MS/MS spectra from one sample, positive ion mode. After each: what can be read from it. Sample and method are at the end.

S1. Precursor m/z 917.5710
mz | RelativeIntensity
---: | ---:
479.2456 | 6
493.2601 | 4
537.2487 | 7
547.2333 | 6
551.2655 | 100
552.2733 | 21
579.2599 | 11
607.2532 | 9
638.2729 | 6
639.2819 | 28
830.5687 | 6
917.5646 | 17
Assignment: No confident match or formula. It comes off at 12.5 min.

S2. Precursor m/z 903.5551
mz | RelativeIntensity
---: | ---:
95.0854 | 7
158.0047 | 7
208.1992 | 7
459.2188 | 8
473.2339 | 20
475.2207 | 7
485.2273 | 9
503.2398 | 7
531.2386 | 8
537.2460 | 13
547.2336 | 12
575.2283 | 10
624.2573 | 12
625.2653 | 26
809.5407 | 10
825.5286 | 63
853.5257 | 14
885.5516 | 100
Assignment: No annotation. It comes off at 12.7 min.

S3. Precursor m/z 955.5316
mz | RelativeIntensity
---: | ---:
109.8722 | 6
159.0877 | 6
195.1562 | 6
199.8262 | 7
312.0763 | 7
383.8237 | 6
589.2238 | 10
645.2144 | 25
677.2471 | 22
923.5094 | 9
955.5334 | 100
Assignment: Not annotated. It comes off at 12.8 min.

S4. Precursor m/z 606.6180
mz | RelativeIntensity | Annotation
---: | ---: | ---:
81.0701 | 5 | C6H9+
95.0856 | 5 | C7H11+
312.3262 | 53 | C20H42NO+
322.3470 | 10 | C22H44N+
326.3423 | 7 | C21H44NO+
340.3578 | 100 | C22H46NO+
606.6185 | 11 | C40H80NO2+ precursor
Assignment: Ion formula C40H80NO2+; adduct and structure open. It comes off at 13.2 min.

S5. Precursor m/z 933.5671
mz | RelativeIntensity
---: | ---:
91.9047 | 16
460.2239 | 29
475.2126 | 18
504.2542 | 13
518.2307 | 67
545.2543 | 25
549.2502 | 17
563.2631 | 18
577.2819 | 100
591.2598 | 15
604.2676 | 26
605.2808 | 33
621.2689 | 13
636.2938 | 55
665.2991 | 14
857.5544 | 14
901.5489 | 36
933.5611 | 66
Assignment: Unassigned. It comes off at 13.2 min.

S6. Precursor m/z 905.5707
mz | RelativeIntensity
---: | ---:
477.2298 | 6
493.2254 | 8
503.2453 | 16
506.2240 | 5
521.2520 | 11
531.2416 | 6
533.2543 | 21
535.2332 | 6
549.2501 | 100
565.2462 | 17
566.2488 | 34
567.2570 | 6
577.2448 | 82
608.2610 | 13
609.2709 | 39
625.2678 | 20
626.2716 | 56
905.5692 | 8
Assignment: No confident match or formula. It comes off at 13.3 min.

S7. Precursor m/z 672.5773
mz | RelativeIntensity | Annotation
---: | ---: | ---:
83.0494 | 42 | C5H7O+
83.0857 | 9 | C6H11+
85.0648 | 20 | C5H9O+
85.1014 | 6 | C6H13+
95.0493 | 19 | C6H7O+
97.1013 | 15 | C7H13+
111.1169 | 6 | C8H15+
113.0598 | 100 | C6H9O2+
173.0811 | 38 | C8H13O4+
Assignment: Ion formula probably C39H78NO7+. It comes off at 13.3 min.

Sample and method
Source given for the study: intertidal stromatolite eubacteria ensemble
Instrument: Q Exactive
Preparation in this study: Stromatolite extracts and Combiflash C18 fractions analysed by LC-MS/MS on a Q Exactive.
Sample metadata: setting: intertidal pool
Title: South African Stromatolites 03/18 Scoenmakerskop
